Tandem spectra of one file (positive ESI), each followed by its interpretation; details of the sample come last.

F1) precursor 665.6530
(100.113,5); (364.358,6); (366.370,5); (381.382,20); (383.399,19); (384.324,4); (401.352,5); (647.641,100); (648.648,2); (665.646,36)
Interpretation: Likely formula C42H84N2O3 ([M+H]+, ion C42H85N2O3+). Likely class: Fatty Acyls. Retention time: 11.0 min.
Chance of each structure for C42H84N2O3 [M+H]+: CCCCCCCCCCCCCCCCCC(=O)NCCCCCCNC(=O)CCCCCCCCCCC(O)CCCCCC (in silico) (0.16); CCCCCCCCCCCCCCCCCC(=O)NCCCCCCNC(=O)CC(O)CCCCCCCCCCCCCCC (in silico) (0.04); none of these (0.80)
Peaks: m/z 647.641 C42H83N2O2+; m/z 383.399 C24H51N2O+; m/z 381.382 C24H49N2O+; m/z 366.370 C24H48NO+; m/z 364.358 C24H46NO+; m/z 100.113 C6H14N+

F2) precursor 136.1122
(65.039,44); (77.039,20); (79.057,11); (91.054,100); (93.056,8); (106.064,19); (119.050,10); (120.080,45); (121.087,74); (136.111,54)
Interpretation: Ion formula C9H14N+; adduct and structure open. Retention time: 11.0 min.
Peaks: m/z 136.111 precursor; m/z 120.080 C8H10N+; m/z 106.064 C7H8N+; m/z 91.054 C7H7+; m/z 77.039 C6H5+; m/z 65.039 C5H5+

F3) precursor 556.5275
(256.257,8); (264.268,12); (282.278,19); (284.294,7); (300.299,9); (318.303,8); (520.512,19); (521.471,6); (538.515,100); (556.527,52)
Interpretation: Ion formula C34H70NO4+; adduct and structure open. Likely class: Sphingolipids. Retention time: 11.0 min.
Peaks: m/z 556.527 precursor; m/z 538.515 C34H68NO3+; m/z 520.512 C34H66NO2+; m/z 318.303 C18H40NO3+; m/z 284.294 C18H38NO+; m/z 282.278 C18H36NO+; m/z 264.268 C18H34N+

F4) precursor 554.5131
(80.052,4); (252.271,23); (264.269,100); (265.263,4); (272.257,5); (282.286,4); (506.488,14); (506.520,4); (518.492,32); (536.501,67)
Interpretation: Likely formula C34H67NO4 ([M+H]+, ion C34H68NO4+). Retention time: 11.1 min.
Peaks: m/z 536.501 C34H66NO3+; m/z 518.492 C34H64NO2+; m/z 272.257 C16H34NO2+; m/z 264.269 C18H34N+

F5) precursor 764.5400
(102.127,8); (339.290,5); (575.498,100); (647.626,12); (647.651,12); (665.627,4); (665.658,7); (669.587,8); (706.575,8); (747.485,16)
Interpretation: Fragments are those of a phosphatidylglycerol (or its isomer BMP). Mass fits PG 34:2, C40H75O10P, as [M+NH4]+. Only the total of carbons and double bonds is known. Retention time: 11.2 min.
Peaks: m/z 339.290 C21H39O3+; m/z 102.127 C6H16N+

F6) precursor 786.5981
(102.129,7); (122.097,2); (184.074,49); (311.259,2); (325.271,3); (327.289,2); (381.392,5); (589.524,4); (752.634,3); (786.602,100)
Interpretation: Level 3: PC 36:2 | C44H84NO8P | [M+H]+. Sum composition; the individual chains are not resolved. Retention time: 11.2 min.
Peaks: m/z 786.602 precursor; m/z 589.524 C38H69O4+; m/z 325.271 C20H37O3+; m/z 184.074 C5H15NO4P+; m/z 102.129 C6H16N+

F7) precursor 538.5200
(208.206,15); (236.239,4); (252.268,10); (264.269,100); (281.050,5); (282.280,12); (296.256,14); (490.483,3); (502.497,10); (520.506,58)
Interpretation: Level 3: Cer 18:1;O2/16:0 | C34H67NO3 | [M+H]+. Double-bond positions are not determined. Retention time: 11.3 min.
Peaks: m/z 520.506 C34H66NO2+; m/z 502.497 C34H64NO+; m/z 296.256 C18H34NO2+; m/z 282.280 C18H36NO+; m/z 264.269 C18H34N+; m/z 252.268 C17H34N+; m/z 236.239 C16H30N+; m/z 208.206 C14H26N+

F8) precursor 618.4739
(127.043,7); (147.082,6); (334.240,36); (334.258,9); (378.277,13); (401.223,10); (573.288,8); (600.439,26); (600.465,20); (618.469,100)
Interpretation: No confident match or formula. Retention time: 11.3 min.

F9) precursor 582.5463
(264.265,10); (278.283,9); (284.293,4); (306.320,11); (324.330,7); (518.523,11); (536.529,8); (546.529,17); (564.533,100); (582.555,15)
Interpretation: Likely formula C36H71NO4 ([M+H]+, ion C36H72NO4+). Retention time: 11.3 min.
Peaks: m/z 564.533 C36H70NO3+; m/z 546.529 C36H68NO2+; m/z 284.293 C18H38NO+; m/z 278.283 C19H36N+

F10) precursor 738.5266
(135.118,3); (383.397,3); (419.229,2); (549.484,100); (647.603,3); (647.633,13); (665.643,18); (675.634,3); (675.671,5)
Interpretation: [M+NH4]+ of PG 32:1, C38H73O10P (rule-based lipid annotation). Retention time: 11.4 min.

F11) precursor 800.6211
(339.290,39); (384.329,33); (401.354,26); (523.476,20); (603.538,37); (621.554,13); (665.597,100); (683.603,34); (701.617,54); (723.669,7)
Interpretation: The ion is best explained as C45H86NO10+. Retention time: 11.4 min.
Peaks: m/z 603.538 C39H71O4+; m/z 523.476 C33H63O4+; m/z 384.329 C26H42NO+; m/z 339.290 C21H39O3+

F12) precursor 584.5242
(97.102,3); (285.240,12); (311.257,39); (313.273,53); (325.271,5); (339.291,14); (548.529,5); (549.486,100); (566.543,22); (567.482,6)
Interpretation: [M+NH4]+ of DG 16:0_16:1, C35H66O5 (rule-based lipid annotation). Chain lengths come from the fragments; sn-positions and double-bond positions are open. Retention time: 11.5 min.
Peaks: m/z 549.486 C35H65O4+; m/z 339.291 C21H39O3+; m/z 313.273 C19H37O3+; m/z 311.257 C19H35O3+; m/z 285.240 C17H33O3+

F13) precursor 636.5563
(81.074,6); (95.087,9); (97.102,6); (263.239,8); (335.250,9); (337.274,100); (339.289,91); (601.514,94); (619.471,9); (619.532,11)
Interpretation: Fragments are those of a diacylglycerol. Mass fits DG 18:1_18:2, C39H70O5, as [M+NH4]+. Chain lengths come from the fragments; sn-positions and double-bond positions are open. Retention time: 11.5 min.
Peaks: m/z 619.532 C39H71O5+; m/z 601.514 C39H69O4+; m/z 339.289 C21H39O3+; m/z 337.274 C21H37O3+; m/z 263.239 C18H31O+; m/z 97.102 C7H13+

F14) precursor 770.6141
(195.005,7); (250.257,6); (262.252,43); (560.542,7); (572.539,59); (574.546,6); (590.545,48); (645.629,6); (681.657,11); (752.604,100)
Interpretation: Likely formula C44H83NO9 ([M+H]+, ion C44H84NO9+). Likely class: Sphingolipids. Retention time: 11.5 min.
Peaks: m/z 752.604 C44H82NO8+; m/z 572.539 C38H70NO2+; m/z 560.542 C37H70NO2+; m/z 262.252 C18H32N+

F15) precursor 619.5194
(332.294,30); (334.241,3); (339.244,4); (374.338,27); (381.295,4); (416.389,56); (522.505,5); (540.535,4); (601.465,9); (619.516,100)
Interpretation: Likely formula C41H66N2O2 ([M+H]+, ion C41H67N2O2+). Retention time: 11.6 min.
Chance of each structure for C41H66N2O2 [M+H]+: CCCCCCCCCCCCCCCC(=O)N(C(=O)Nc1c(C(C)C)cccc1C(C)C)c1c(C(C)C)cccc1C(C)C (in silico) (0.16); none of these (0.84)
Peaks: m/z 619.516 precursor; m/z 522.505 C37H64N+; m/z 416.389 C28H50NO+; m/z 339.244 C22H31N2O+; m/z 332.294 C22H38NO+

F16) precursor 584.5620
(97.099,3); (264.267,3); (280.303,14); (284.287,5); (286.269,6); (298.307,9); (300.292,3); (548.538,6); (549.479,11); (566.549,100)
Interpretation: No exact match. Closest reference: Cer 34:0;O2 ([M+H]+ 540.5350), shifted by +44.0262 (+C2H4O). Ion C36H74NO4+, neutral C36H73NO4. Treat the relationship as a lead only. Retention time: 11.6 min.
Peaks: m/z 566.549 C36H72NO3+; m/z 548.538 C36H70NO2+; m/z 280.303 C19H38N+

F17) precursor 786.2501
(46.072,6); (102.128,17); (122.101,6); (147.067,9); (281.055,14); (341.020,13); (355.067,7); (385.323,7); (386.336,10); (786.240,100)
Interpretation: No confident match or formula. Retention time: 11.6 min.

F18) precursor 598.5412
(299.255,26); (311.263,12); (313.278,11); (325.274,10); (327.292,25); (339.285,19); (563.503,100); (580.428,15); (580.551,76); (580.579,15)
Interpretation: [M+NH4]+ of DG 33:1, C36H68O5 (rule-based lipid annotation). Sum composition; the individual chains are not resolved. Retention time: 11.7 min.
Peaks: m/z 563.503 C36H67O4+; m/z 327.292 C20H39O3+; m/z 325.274 C20H37O3+; m/z 299.255 C18H35O3+

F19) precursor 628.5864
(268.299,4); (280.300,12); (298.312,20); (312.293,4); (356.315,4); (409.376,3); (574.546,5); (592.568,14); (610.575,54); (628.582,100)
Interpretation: [M+H]+ of Cer 38:0;O4, C38H77NO5. Retention time: 11.7 min.
Peaks: m/z 628.582 precursor; m/z 610.575 C38H76NO4+; m/z 592.568 C38H74NO3+; m/z 574.546 C34H72NO5+; m/z 356.315 C21H42NO3+; m/z 312.293 C19H38NO2+; m/z 298.312 C19H40NO+; m/z 280.300 C19H38N+; m/z 268.299 C18H38N+

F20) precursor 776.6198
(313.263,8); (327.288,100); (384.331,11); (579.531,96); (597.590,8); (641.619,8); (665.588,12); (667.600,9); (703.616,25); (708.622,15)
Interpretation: monogalactosyldiacylglycerol; MGDG 17:0_17:0; C43H82O10; [M+NH4]+. The spectrum gives chain length, not branching or attachment site. Retention time: 11.8 min.
Peaks: m/z 579.531 C37H71O4+; m/z 327.288 C20H39O3+

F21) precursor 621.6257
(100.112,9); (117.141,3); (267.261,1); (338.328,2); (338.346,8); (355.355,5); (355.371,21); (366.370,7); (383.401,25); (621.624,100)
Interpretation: Likely formula C40H80N2O2 ([M+H]+, ion C40H81N2O2+). Retention time: 11.8 min.
Chance of each structure for C40H80N2O2 [M+H]+: CCCCCCCCCCCCCCCCCC(=O)NCCCCCCNC(=O)CCCCCCCCCCCCCCC (in silico) (0.19); N-[(5R)-5-(hexadecanoylamino)hexyl]octadecanamide, CCCCCCCCCCCCCCCCCC(=O)NCCCCC(C)NC(=O)CCCCCCCCCCCCCCC (0.07); N-[(2R)-6-(hexadecanoylamino)hexan-2-yl]octadecanamide, CCCCCCCCCCCCCCCCCC(=O)NC(C)CCCCNC(=O)CCCCCCCCCCCCCCC (0.04); none of these (0.70)
Peaks: m/z 621.624 precursor; m/z 383.401 C24H51N2O+; m/z 366.370 C24H48NO+; m/z 355.371 C22H47N2O+; m/z 355.355 C23H47O2+; m/z 100.112 C6H14N+

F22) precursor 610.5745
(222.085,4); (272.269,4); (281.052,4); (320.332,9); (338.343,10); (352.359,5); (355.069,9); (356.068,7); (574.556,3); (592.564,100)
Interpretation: Likely formula C38H75NO4 ([M+H]+, ion C38H76NO4+). Retention time: 11.9 min.
Peaks: m/z 592.564 C38H74NO3+; m/z 352.359 C23H46NO+; m/z 338.343 C22H44NO+; m/z 320.332 C22H42N+

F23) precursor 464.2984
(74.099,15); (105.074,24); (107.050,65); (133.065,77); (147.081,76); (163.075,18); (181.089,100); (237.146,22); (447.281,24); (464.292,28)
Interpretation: Ion formula C26H42NO6+; adduct and structure open. Retention time: 12.0 min.
Peaks: m/z 163.075 C10H11O2+; m/z 147.081 C10H11O+; m/z 133.065 C9H9O+; m/z 107.050 C7H7O+

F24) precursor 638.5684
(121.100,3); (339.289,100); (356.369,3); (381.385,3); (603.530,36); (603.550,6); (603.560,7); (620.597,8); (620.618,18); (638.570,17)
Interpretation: Head-group and chain ions give diacylglycerol: DG 18:1_18:1, C39H72O5, [M+NH4]+. Chain lengths come from the fragments; sn-positions and double-bond positions are open. Retention time: 12.0 min.
Peaks: m/z 638.570 precursor; m/z 603.530 C39H71O4+; m/z 339.289 C21H39O3+

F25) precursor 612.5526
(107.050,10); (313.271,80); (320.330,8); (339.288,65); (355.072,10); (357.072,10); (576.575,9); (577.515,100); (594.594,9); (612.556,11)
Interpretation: DG 16:0_18:1, C37H70O5, [M+NH4]+; diacylglycerol by its class-specific fragments. Retention time: 12.1 min.
Peaks: m/z 612.556 precursor; m/z 577.515 C37H69O4+; m/z 339.288 C21H39O3+; m/z 320.330 C22H42N+; m/z 107.050 C7H7O+

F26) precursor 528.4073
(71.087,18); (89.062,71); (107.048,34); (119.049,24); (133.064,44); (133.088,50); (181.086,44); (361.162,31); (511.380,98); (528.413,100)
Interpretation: Ion formula C26H58NO9+; adduct and structure open. Retention time: 12.3 min.
Peaks: m/z 528.413 precursor; m/z 511.380 C26H55O9+; m/z 181.086 C10H13O3+; m/z 133.064 C9H9O+; m/z 119.049 C8H7O+; m/z 107.048 C7H7O+; m/z 71.087 C5H11+

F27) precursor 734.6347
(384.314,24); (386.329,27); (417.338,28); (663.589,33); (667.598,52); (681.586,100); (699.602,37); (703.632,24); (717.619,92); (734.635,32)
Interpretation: No confident match or formula. Retention time: 12.3 min.

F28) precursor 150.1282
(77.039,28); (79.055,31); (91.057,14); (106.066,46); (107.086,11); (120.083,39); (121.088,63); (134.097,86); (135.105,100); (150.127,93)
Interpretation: Ion formula C10H16N+; adduct and structure open. Retention time: 12.8 min.
Peaks: m/z 150.127 precursor; m/z 134.097 C9H12N+; m/z 107.086 C8H11+; m/z 106.066 C7H8N+; m/z 79.055 C6H7+; m/z 77.039 C6H5+

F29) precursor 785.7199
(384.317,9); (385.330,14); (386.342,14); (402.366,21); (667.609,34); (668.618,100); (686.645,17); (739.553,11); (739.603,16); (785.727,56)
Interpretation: No confident match or formula. Retention time: 12.9 min.

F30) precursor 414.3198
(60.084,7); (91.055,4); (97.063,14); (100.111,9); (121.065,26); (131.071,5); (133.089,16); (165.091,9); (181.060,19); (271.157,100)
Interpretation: Likely formula C23H40O5 ([M+NH4]+, ion C23H44NO5+). Retention time: 12.9 min.
Chance of each structure for C23H40O5 [M+NH4]+: CCCCCCC(C)(C)c1ccc(OCCOCCOCCOCCO)cc1 (0.18); none of these (0.82)
Peaks: m/z 271.157 C14H23O5+; m/z 165.091 C10H13O2+; m/z 131.071 C6H11O3+; m/z 121.065 C8H9O+; m/z 97.063 C6H9O+; m/z 91.055 C7H7+

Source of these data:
Source given for the study: unidentified soil organisms
Acquired on: TripleTOF 5600
Run details: material: soil; method: positive mode, TripleTOF 5600
Project: Nitrogen deposition soil samples
Keywords: untargeted soil metabolomics
